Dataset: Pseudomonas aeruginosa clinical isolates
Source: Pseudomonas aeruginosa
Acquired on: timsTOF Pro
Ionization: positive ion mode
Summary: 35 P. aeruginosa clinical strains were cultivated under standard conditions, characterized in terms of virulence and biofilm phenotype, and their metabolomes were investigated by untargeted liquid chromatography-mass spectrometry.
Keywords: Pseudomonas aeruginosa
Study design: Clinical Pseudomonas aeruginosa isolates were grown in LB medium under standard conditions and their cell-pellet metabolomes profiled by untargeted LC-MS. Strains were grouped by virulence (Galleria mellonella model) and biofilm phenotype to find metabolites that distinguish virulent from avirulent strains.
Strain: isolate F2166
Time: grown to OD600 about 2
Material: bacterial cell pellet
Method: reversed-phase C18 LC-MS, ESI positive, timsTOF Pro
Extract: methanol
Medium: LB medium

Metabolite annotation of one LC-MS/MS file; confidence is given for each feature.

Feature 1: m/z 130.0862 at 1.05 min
55.0533:4 56.0487:11[C3H6N+ loss of C3H6O2] 58.0649:8[C3H8N+ loss of C3H4O2] 67.0542:3 69.0553:3 69.9851:3 70.9798:4 72.0808:19[C4H10N+ loss of C2H2O2] 84.0804:100[C5H10N+ loss of CH2O2] 85.0835:7 88.9521:3 112.1129:35 113.1162:5 130.0857:6[precursor]
Annotation?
Ion C6H12NO2+, likely [M+H]+ of C6H11NO2; structure open. Likely class: Carboxylic acids and derivatives.
Structure candidates for C6H11NO2 [M+H]+, most likely first: 27% Pipecolic acid, O=C(O)C1CCCCN1; 73% something else

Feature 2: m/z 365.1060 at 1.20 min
61.0305:3 80.9465:3 82.9452:2 86.0848:3 164.0289:3 175.0479:2 177.0612:3 185.0396:3 190.0898:2 203.0527:58[C6H12NaO6+ loss of C6H10O5] 207.0491:3 214.0040:4 220.0666:6 365.1060:100[precursor]
Annotation?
Composition C12H22NaO11+; not identified further.

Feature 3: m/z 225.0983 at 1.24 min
81.0443:37[C4H5N2+ loss of C5H8N2O3] 82.0523:61 83.0604:32[C4H7N2+ loss of C5H6N2O3] 84.0796:14 93.0445:20[C5H5N2+ loss of C4H8N2O3] 99.0549:13[C4H7N2O+ loss of C5H6N2O2] 110.0717:100[C5H8N3+ loss of C4H5NO3] 118.0866:37 152.0843:33 166.0608:19[C7H8N3O2+ loss of C2H5NO] 167.0934:33[C7H11N4O+ loss of C2H2O2] 179.0926:38[C8H11N4O+ loss of CH2O2] 195.0891:30 225.0996:32[precursor]
What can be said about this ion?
Ion C9H13N4O3+, likely [M+H]+ of C9H12N4O3; structure open.

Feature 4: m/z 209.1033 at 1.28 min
81.0446:12[C4H5N2+ loss of C5H8N2O2] 82.0522:27 83.0601:12[C4H7N2+ loss of C5H6N2O2] 93.0447:4 95.0607:3 110.0717:100[C5H8N3+ loss of C4H5NO2] 111.0752:4 136.0872:42[C7H10N3+ loss of C2H3NO2] 138.0672:3 164.0810:7 166.0615:16[C7H8N3O2+ loss of C2H5N] 181.1092:29[C8H13N4O+ loss of CO] 192.0765:8[C9H10N3O2+ loss of NH3] 209.1033:54[precursor]
Best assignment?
Composition C9H13N4O2+; not identified further.

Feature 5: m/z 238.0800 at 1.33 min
55.0535:33[C4H7+ loss of C4H6N3NaO4] 56.0499:11[C3H6N+ loss of C5H7N2NaO4] 70.0653:28[C4H8N+ loss of C4H5N2NaO4] 72.0793:48 84.0807:100[C5H10N+ loss of C3H3N2NaO4] 95.0610:18[C5H7N2+ loss of C3H6NNaO4] 118.0853:26 119.0895:11 120.0928:15 120.9952:13 129.1017:11[C6H13N2O+ loss of C2NNaO3] 130.1057:20 171.1480:12 173.0920:14[C7H13N2O3+ loss of CNNaO]
Identity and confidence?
Composition C8H13N3NaO4+; not identified further. Another ion of the same compound would help confirm this.

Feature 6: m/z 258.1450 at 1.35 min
56.0489:7[C3H6N+] 84.0441:56[C4H6NO+ loss of C7H14N2O3] 84.0803:86[C5H10N+ loss of C6H10N2O4] 86.0963:5[C5H12N+ loss of C6H8N2O4] 102.0561:10 129.1028:100[C6H13N2O+ loss of C5H7NO3] 130.0868:44[C6H12NO2+ loss of C5H8N2O2] 147.1133:28[C6H15N2O2+ loss of C5H5NO2] 157.0972:14[C7H13N2O2+ loss of C4H7NO2] 195.1139:10[C10H15N2O2+ loss of CH5NO2] 199.1087:5[C9H15N2O3+ loss of C2H5NO] 223.1083:5[C11H15N2O3+ loss of H2O + NH3] 241.1192:7[C11H17N2O4+ loss of NH3] 258.1466:23[precursor]
Annotation?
Composition C11H20N3O4+; not identified further.

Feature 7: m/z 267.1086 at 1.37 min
56.0487:11[C3H6N+] 82.0524:6 83.0596:12[C4H7N2+ loss of C7H8N2O4] 84.0439:44[C4H6NO+ loss of C7H9N3O3] 93.0450:11[C5H5N2+ loss of C6H10N2O4] 95.0608:10[C5H7N2+ loss of C6H8N2O4] 110.0716:100[C5H8N3+ loss of C6H7NO4] 156.0772:65[C6H10N3O2+ loss of C5H5NO2] 166.0615:12[C7H8N3O2+ loss of C4H7NO2] 176.0816:18[C9H10N3O+ loss of C2H5NO3] 204.0775:5[C10H10N3O2+ loss of CH5NO2] 221.1037:36[C10H13N4O2+ loss of CH2O2] 222.1067:5 249.0994:11[C11H13N4O3+ loss of H2O]
Identity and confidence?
Composition C11H15N4O4+; not identified further.

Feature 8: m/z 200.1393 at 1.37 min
67.0545:11[C5H7+ loss of C4H11N3O2] 71.0594:13 84.0805:40[C5H10N+ loss of C4H8N2O2] 85.0826:6 99.0555:90[C4H7N2O+ loss of C5H11NO] 100.0603:6 110.0963:10[C7H12N+ loss of C2H6N2O2] 112.0763:12[C6H10NO+ loss of C3H8N2O] 113.0354:6[C4H5N2O2+ loss of C5H13N] 126.0544:6[C6H8NO2+ loss of C3H10N2] 127.0502:40[C5H7N2O2+ loss of C4H11N] 155.1181:41[C8H15N2O+ loss of CH3NO] 183.1128:100[C9H15N2O2+ loss of NH3] 200.1397:19[precursor]
Which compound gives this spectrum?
Composition C9H18N3O2+; not identified further.
Structure candidates for C9H17N3O2 [M+H]+, most likely first: 27% 3-(4-aminobutyl)-6-methylpiperazine-2,5-dione, CC1NC(=O)C(CCCCN)NC1=O; 73% something else

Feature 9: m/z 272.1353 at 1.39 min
60.0535:7 70.0643:60[C4H8N+] 98.0599:25[C5H8NO+ loss of C5H10N4O3] 110.0605:10[C6H8NO+ loss of C4H10N4O3] 116.0717:11 125.0713:25[C6H9N2O+ loss of C4H9N3O3] 152.0817:7[C7H10N3O+ loss of C3H8N2O3] 153.0659:35[C7H9N2O2+ loss of C3H9N3O2] 184.1089:8[C8H14N3O2+ loss of C2H4N2O2] 195.0771:100[C9H11N2O3+ loss of CH7N3O] 213.0887:74 214.0922:11 255.1103:8 272.1356:37[precursor]
Annotation?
Ion C10H18N5O4+, likely [M+H]+ of C10H17N5O4; structure open. Likely class: Carboxylic acids and derivatives.
Structure candidates for C10H17N5O4 [M+H]+, most likely first: 39% cyclo(L-arginyl-aspartyl), N=C(N)NCCCC1NC(=O)C(CC(=O)O)NC1=O; 61% something else

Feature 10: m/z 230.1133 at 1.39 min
56.0488:47[C3H6N+ loss of C6H10N2O4] 70.0647:62[C4H8N+ loss of C5H8N2O4] 72.0797:19 74.0594:84[C3H8NO+ loss of C6H8N2O3] 84.0444:100[C4H6NO+ loss of C5H10N2O3] 84.0802:54[C5H10N+ loss of C4H6N2O4] 99.0563:25[C4H7N2O+ loss of C5H9NO3] 130.0851:20 140.0706:40[C7H10NO2+ loss of C2H6N2O2] 151.0884:23 167.0812:20[C8H11N2O2+ loss of CH5NO2] 169.0609:23[C7H9N2O3+ loss of C2H7NO] 185.0929:25[C8H13N2O3+ loss of CH3NO] 195.0417:34
Annotation?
Composition C9H16N3O4+; not identified further.

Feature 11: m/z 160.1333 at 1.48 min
55.0534:60[C4H7+ loss of C4H11NO2] 56.0585:5 58.0647:9 59.0485:11[C3H7O+ loss of C5H11NO] 60.0801:55[C3H10N+ loss of C5H8O2] 61.0113:3 72.0783:3 83.0486:43[C5H7O+ loss of C3H11NO] 84.0520:4 84.0794:12 100.0761:3 101.0603:98[C5H9O2+ loss of C3H9N] 102.0627:9 160.1335:100[precursor]
Identity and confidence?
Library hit: 5-Aminovaleric acid betaine; C8H17NO2; [M+H]+; C[N+](C)(C)CCCCC(=O)[O-]. The spectrum does not separate it from 4-aminovaleric acid betaine (CC(CCC(=O)[O-])[N+](C)(C)C).

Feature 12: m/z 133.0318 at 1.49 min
53.0378:5[C4H5+ loss of CH4O2S] 57.0332:8[C3H5O+ loss of C2H4OS] 58.9946:10[C2H3S+ loss of C3H6O2] 61.0102:67[C2H5S+ loss of C3H4O2] 70.9941:4[C3H3S+ loss of C2H6O2] 72.0024:8 74.9904:5[C2H3OS+ loss of C3H6O] 77.0057:5[C2H5OS+ loss of C3H4O] 85.0110:4[C4H5S+ loss of CH4O2] 85.0280:6[C4H5O2+ loss of CH4S] 87.0259:100[C4H7S+ loss of CH2O2] 88.0290:5 105.0004:8[C3H5O2S+ loss of C2H4] 133.0319:19[precursor]
Identity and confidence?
Ion C5H9O2S+, likely [M+H]+ of C5H8O2S; structure open.
Structure candidates for C5H8O2S [M+H]+, most likely first: 42% 3-methylsulfanyloxolan-2-one, CSC1CCOC1=O; 58% something else

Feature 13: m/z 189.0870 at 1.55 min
55.0536:20[C4H7+ loss of C3H6N2O4] 56.0477:7 57.0556:9 62.9287:8 72.0802:100[C4H10N+ loss of C3H3NO4] 73.0832:14 84.0438:39[C4H6NO+ loss of C3H7NO3] 84.0808:35[C5H10N+ loss of C2H3NO4] 117.0582:7 121.9645:7 126.0918:14 130.0497:36[C5H8NO3+ loss of C2H5NO] 131.9628:26 171.0919:16
What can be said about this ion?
Ion C7H13N2O4+, likely [M+H]+ of C7H12N2O4; structure open. Likely class: Carboxylic acids and derivatives.
Structure candidates for C7H12N2O4 [M+H]+, most likely first: 17% Aceglutamide, CC(=O)NC(CCC(N)=O)C(=O)O; 4% 5-acetamido-2-amino-5-oxopentanoic acid, CC(=O)NC(=O)CCC(N)C(=O)O; 79% something else

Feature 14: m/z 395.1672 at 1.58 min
61.0101:12 81.0449:10[C4H5N2+] 83.0597:15[C4H7N2+] 84.0438:26[C4H6NO+] 104.0524:21 110.0718:100[C5H8N3+] 133.0313:14 147.0760:13[C5H11N2O3+] 150.0587:57 176.0819:14[C9H10N3O+] 221.1037:94[C10H13N4O2+ loss of C6H10N2O4] 222.1062:11 249.1000:58 395.1664:11[precursor]
Annotation?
Ion C16H23N6O6+, likely [M+H]+ of C16H22N6O6; structure open.
Structure candidates, most likely first: 15% NC(=O)CCC(NC(=O)C(Cc1cnc[nH]1)NC(=O)C1CCC(=O)N1)C(=O)O as [M+H]+ (in silico); 5% NC(=O)CCC(NC(=O)C(Cc1cnc[nH]1)NC(=O)C(N)CCC(=O)O)C(=O)O as [M+H-H2O]+; 80% something else

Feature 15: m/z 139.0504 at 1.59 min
66.0336:7[C4H4N+ loss of C2H3NO2] 93.0451:28[C5H5N2+ loss of CH2O2] 95.0604:20[C5H7N2+ loss of CO2] 96.0774:3 97.0391:6[C4H5N2O+ loss of C2H2O] 121.0398:100[C6H5N2O+ loss of H2O] 122.0446:7 139.0506:63[precursor]
Which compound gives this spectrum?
Urocanic acid, C6H6N2O2, [M+H]+, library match (level 2). SMILES [nH]1cnc(C=CC(=O)O)c1

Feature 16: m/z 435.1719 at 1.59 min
60.0440:24[C2H6NO+] 72.0806:16[C4H10N+] 84.0443:100[C4H6NO+] 102.0554:49[C4H8NO2+] 118.0865:27[C5H12NO2+] 129.0672:14 131.0818:73[C5H11N2O2+] 146.0926:36[C5H12N3O2+] 148.0608:21[C5H10NO4+] 159.0768:55[C6H11N2O3+] 171.0762:18[C7H11N2O3+] 201.0890:17[C11H11N3O+•] 241.0811:17[C10H13N2O5+ loss of C6H14N2O5] 259.0920:30[C10H15N2O6+ loss of C6H12N2O4]
What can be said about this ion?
Ion C16H27N4O10+, likely [M+H]+ of C16H26N4O10; structure open. Likely class: Polypeptides.
Structure candidates for C16H26N4O10 [M+H]+, most likely first: 13% CC(NC(=O)C(N)CO)C(=O)NC(CCC(=O)O)C(=O)NC(CCC(=O)O)C(=O)O (in silico); 87% something else

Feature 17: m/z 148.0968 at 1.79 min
56.0490:95[C3H6N+ loss of C3H8O3] 58.0647:77[C3H8N+ loss of C3H6O3] 59.0481:72 64.9280:11 74.0238:98[C2H4NO2+ loss of C4H10O] 74.0598:48[C3H8NO+ loss of C3H6O2] 84.0440:62[C4H6NO+ loss of C2H8O2] 84.0808:58[C5H10N+ loss of CH2O2 + H2O] 85.0281:18[C4H5O2+ loss of C2H9NO] 85.0829:24 86.0593:11[C4H8NO+ loss of C2H6O2] 102.0554:100[C4H8NO2+ loss of C2H6O] 102.0914:22[C5H12NO+ loss of CH2O2] 148.0980:11[precursor]
What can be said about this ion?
Composition C6H14NO3+; not identified further. Likely class: Carboxylic acids and derivatives.

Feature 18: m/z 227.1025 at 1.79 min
70.0647:80[C4H8N+ loss of C6H7NO4] 84.0437:100[C4H6NO+ loss of C6H9NO3] 84.0806:27[C5H10N+ loss of C5H5NO4] 98.0602:19[C5H8NO+ loss of C5H7NO3] 110.0726:40 116.0711:97[C5H10NO2+ loss of C5H5NO2] 125.0706:13[C6H9N2O+ loss of C4H6O3] 129.1018:17[C6H13N2O+ loss of C4H2O3] 130.0490:11[C5H8NO3+ loss of C5H7NO] 137.0717:12[C7H9N2O+ loss of C3H6O3] 141.1013:11 167.0932:14[C9H13NO2+•] 181.0959:15 209.1291:34
Which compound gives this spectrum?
Ion C10H15N2O4+, likely [M+H]+ of C10H14N2O4; structure open.

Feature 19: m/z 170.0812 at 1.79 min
77.0386:12[C6H5+ loss of C2H7NO3] 80.0490:11[C5H6N+ loss of C3H6O3] 84.0436:5[C4H6NO+ loss of C4H6O2] 98.0346:7 105.0460:6 106.0656:9[C7H8N+ loss of CH2O2 + H2O] 124.0776:16 126.0302:11 134.0603:93[C8H8NO+ loss of 2 H2O] 135.0639:6 141.0405:25 152.0091:12 152.0705:100[C8H10NO2+ loss of H2O] 153.0733:8
What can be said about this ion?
Ion C8H12NO3+, likely [M+H]+ of C8H11NO3; structure open.
Structure candidates for C8H11NO3 [M+H]+, most likely first: 49% pyridoxine, Cc1ncc(CO)c(CO)c1O; 8% 5,6-bis(hydroxymethyl)-2-methylpyridin-3-ol, Cc1nc(CO)c(CO)cc1O; 4% 2,5-bis(hydroxymethyl)-4-methylpyridin-3-ol, Cc1c(CO)cnc(CO)c1O; 4% 3,5-bis(hydroxymethyl)-6-methyl-1H-pyridin-2-one, Cc1[nH]c(=O)c(CO)cc1CO; 4% [4,5-bis(hydroxymethyl)-3-pyridinyl]methanol, OCc1cncc(CO)c1CO; 31% something else

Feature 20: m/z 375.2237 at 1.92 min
69.0691:27[C5H9+] 70.0648:14[C4H8N+] 84.0435:10 84.0807:89[C5H10N+] 86.0963:100[C5H12N+] 129.1021:52[C6H13N2O+] 130.0865:54[C6H12NO2+] 132.1017:24[C6H14NO2+] 147.1134:67[C6H15N2O2+] 156.1019:11[C8H14NO2+] 201.1239:90[C9H17N2O3+ loss of C7H14N2O3] 202.1276:16 260.1969:17[C12H26N3O3+ loss of C4H5NO3] 375.2237:20[precursor]
Best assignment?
Ion C16H31N4O6+, likely [M+H]+ of C16H30N4O6; structure open.
Structure candidates for C16H30N4O6 [M+H]+, most likely first: 43% aspartylisoleucyllysine, CCC(C)C(NC(=O)C(N)CC(=O)O)C(=O)NC(CCCCN)C(=O)O; 57% something else
